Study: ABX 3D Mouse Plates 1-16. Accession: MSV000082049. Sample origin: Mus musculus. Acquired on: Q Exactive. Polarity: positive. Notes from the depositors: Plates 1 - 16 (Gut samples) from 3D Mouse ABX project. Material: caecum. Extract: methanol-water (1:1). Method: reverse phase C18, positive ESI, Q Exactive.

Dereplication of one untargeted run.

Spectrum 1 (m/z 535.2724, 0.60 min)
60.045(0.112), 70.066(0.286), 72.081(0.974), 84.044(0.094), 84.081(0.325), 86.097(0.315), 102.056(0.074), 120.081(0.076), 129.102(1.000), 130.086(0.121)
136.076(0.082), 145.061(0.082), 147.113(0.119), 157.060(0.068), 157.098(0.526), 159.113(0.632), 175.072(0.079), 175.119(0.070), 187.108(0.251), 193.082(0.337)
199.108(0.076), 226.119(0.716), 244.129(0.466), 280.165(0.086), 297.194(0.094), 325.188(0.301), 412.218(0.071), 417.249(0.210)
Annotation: Likely formula C21H38N6O10 ([M+H]+, ion C21H39N6O10+).
Peaks: m/z 417.249 C19H35N3O7+•; m/z 280.165 C14H22N3O3+; m/z 244.129 C10H18N3O4+; m/z 226.119 C10H16N3O3+; m/z 199.108 C9H15N2O3+; m/z 193.082 C6H13N2O5+; m/z 187.108 C8H15N2O3+; m/z 175.119 C6H15N4O2+; m/z 175.072 C6H11N2O4+; m/z 159.113 C7H15N2O2+; m/z 157.098 C7H13N2O2+; m/z 157.060 C6H9N2O3+; m/z 147.113 C6H15N2O2+; m/z 145.061 C5H9N2O3+; m/z 136.076 C8H10NO+; m/z 130.086 C6H12NO2+; m/z 129.102 C6H13N2O+; m/z 120.081 C8H10N+; m/z 102.056 C4H8NO2+; m/z 86.097 C5H12N+; m/z 84.081 C5H10N+; m/z 84.044 C4H6NO+; m/z 72.081 C4H10N+; m/z 70.066 C4H8N+; m/z 60.045 C2H6NO+

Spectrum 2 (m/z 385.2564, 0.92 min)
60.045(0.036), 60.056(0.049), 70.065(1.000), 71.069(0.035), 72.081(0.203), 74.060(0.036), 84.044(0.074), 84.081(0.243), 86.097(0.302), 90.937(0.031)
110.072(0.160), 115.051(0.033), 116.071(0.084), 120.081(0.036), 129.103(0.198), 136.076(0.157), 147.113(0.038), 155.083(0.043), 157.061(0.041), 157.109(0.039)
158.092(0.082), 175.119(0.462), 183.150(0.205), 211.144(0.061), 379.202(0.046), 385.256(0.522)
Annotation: Likely formula C17H32N6O4 ([M+H]+, ion C17H33N6O4+).
Peaks: m/z 385.256 C17H33N6O4+ (precursor); m/z 211.144 C11H19N2O2+; m/z 183.150 C10H19N2O+; m/z 175.119 C6H15N4O2+; m/z 158.092 C6H12N3O2+; m/z 157.061 C6H9N2O3+; m/z 136.076 C8H10NO+; m/z 129.103 C6H13N2O+; m/z 116.071 C5H10NO2+; m/z 110.072 C5H8N3+; m/z 86.097 C5H12N+; m/z 84.081 C5H10N+; m/z 84.044 C4H6NO+; m/z 72.081 C4H10N+; m/z 70.065 C4H8N+

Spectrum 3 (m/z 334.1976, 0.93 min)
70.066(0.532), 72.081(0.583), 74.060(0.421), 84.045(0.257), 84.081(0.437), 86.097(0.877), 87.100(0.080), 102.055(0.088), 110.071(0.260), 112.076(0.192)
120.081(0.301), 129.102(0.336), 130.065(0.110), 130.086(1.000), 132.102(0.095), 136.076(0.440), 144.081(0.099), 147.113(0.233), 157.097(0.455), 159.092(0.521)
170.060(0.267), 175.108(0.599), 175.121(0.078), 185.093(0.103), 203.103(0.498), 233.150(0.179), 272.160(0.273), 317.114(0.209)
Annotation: Ion formula C14H28N3O6+; adduct and structure open.
Peaks: m/z 272.160 C12H22N3O4+ loss of C2H6O2; m/z 233.150 C10H21N2O4+; m/z 203.103 C8H15N2O4+; m/z 185.093 C8H13N2O3+; m/z 175.108 C7H15N2O3+; m/z 170.060 C11H8NO+; m/z 159.092 C10H11N2+; m/z 157.097 C7H13N2O2+; m/z 147.113 C6H15N2O2+; m/z 144.081 C10H10N+; m/z 136.076 C8H10NO+; m/z 132.102 C6H14NO2+; m/z 130.086 C6H12NO2+; m/z 130.065 C9H8N+; m/z 129.102 C6H13N2O+; m/z 120.081 C8H10N+; m/z 112.076 C6H10NO+; m/z 110.071 C5H8N3+; m/z 102.055 C4H8NO2+; m/z 86.097 C5H12N+; m/z 84.081 C5H10N+; m/z 84.045 C4H6NO+; m/z 74.060 C3H8NO+; m/z 72.081 C4H10N+; m/z 70.066 C4H8N+

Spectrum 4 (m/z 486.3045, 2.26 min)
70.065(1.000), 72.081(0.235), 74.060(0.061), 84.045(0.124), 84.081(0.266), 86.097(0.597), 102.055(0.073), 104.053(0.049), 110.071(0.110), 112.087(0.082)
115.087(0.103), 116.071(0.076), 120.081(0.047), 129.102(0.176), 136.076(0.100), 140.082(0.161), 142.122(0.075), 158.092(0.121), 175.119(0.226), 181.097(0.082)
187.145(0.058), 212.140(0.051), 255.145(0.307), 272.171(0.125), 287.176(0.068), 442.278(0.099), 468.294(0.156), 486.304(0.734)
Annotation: Likely formula C21H39N7O6 ([M+H]+, ion C21H40N7O6+). Class: Polypeptides.
Peaks: m/z 486.304 C21H40N7O6+ (precursor); m/z 468.294 C21H38N7O5+ loss of H2O; m/z 442.278 C19H36N7O5+ loss of C2H4O; m/z 272.171 C11H22N5O3+; m/z 255.145 C11H19N4O3+; m/z 212.140 C10H18N3O2+; m/z 187.145 C9H19N2O2+; m/z 181.097 C9H13N2O2+; m/z 175.119 C6H15N4O2+; m/z 158.092 C6H12N3O2+; m/z 142.122 C8H16NO+; m/z 140.082 C6H10N3O+; m/z 136.076 C8H10NO+; m/z 129.102 C6H13N2O+; m/z 120.081 C8H10N+; m/z 116.071 C5H10NO2+; m/z 115.087 C5H11N2O+; m/z 112.087 C5H10N3+; m/z 110.071 C5H8N3+; m/z 102.055 C4H8NO2+; m/z 86.097 C5H12N+; m/z 84.081 C5H10N+; m/z 84.045 C4H6NO+; m/z 74.060 C3H8NO+; m/z 72.081 C4H10N+; m/z 70.065 C4H8N+

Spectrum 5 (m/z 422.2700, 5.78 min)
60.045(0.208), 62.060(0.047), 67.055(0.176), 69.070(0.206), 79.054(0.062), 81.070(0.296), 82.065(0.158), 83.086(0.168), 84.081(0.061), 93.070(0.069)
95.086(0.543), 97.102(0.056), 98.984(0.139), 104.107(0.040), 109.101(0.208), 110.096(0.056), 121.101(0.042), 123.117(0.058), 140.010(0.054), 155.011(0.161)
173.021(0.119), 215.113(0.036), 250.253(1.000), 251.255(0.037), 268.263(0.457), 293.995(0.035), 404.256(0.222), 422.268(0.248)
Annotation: Level 4: C27H36NO3+.
Peaks: m/z 422.268 C27H36NO3+ (precursor); m/z 123.117 C9H15+; m/z 121.101 C9H13+; m/z 110.096 C7H12N+; m/z 109.101 C8H13+; m/z 97.102 C7H13+; m/z 95.086 C7H11+; m/z 93.070 C7H9+; m/z 84.081 C5H10N+; m/z 83.086 C6H11+; m/z 82.065 C5H8N+; m/z 81.070 C6H9+; m/z 79.054 C6H7+; m/z 69.070 C5H9+; m/z 67.055 C5H7+; m/z 62.060 C2H8NO+; m/z 60.045 C2H6NO+

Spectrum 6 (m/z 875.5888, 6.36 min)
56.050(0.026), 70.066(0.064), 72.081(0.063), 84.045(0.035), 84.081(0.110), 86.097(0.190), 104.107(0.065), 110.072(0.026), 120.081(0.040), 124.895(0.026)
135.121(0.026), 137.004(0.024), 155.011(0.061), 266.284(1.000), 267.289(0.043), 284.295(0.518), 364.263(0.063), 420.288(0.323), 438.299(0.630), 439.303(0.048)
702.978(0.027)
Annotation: Ion formula C42H89N2O12P2+; adduct and structure open. Another ion of the same compound would help confirm this.
Peaks: m/z 420.288 C21H43NO5P+; m/z 364.263 C25H34NO+; m/z 284.295 C18H38NO+; m/z 266.284 C18H36N+; m/z 155.011 C3H8O5P+; m/z 120.081 C8H10N+; m/z 104.107 C5H14NO+; m/z 86.097 C5H12N+; m/z 84.081 C5H10N+; m/z 72.081 C4H10N+; m/z 70.066 C4H8N+

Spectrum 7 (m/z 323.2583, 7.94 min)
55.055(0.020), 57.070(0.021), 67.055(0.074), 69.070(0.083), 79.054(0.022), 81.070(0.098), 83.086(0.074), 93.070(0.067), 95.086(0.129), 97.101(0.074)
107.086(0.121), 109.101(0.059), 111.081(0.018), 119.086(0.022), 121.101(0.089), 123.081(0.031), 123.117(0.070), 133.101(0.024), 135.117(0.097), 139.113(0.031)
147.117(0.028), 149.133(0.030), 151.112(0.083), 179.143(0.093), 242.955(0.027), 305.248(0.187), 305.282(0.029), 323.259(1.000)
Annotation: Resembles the [M+H-H2O]+ spectrum of FA 18:1;O2 (m/z 297.2424); the precursor differs by +C2H2. That gives C20H35O3+. The scaffold is a hypothesis.
Peaks: m/z 323.259 C20H35O3+ (precursor); m/z 305.248 C20H33O2+ loss of H2O; m/z 179.143 C12H19O+; m/z 151.112 C10H15O+; m/z 149.133 C11H17+; m/z 147.117 C11H15+; m/z 139.113 C9H15O+; m/z 135.117 C10H15+; m/z 133.101 C10H13+; m/z 123.117 C9H15+; m/z 123.081 C8H11O+; m/z 121.101 C9H13+; m/z 119.086 C9H11+; m/z 111.081 C7H11O+; m/z 109.101 C8H13+; m/z 107.086 C8H11+; m/z 97.101 C7H13+; m/z 95.086 C7H11+; m/z 93.070 C7H9+; m/z 83.086 C6H11+; m/z 81.070 C6H9+; m/z 79.054 C6H7+; m/z 69.070 C5H9+; m/z 67.055 C5H7+; m/z 57.070 C4H9+; m/z 55.055 C4H7+

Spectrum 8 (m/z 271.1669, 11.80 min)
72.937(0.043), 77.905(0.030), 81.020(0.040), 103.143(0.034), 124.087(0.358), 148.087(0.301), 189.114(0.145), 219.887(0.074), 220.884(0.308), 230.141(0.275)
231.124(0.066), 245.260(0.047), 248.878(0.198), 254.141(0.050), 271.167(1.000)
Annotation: Ion formula C14H19N6+; adduct and structure open. Another ion of the same compound would help confirm this.
Peaks: m/z 271.167 C14H19N6+ (precursor); m/z 254.141 C14H16N5+ loss of NH3; m/z 230.141 C12H16N5+ loss of C2H3N; m/z 189.114 C10H13N4+ loss of C4H6N2; m/z 148.087 C8H10N3+; m/z 124.087 C6H10N3+
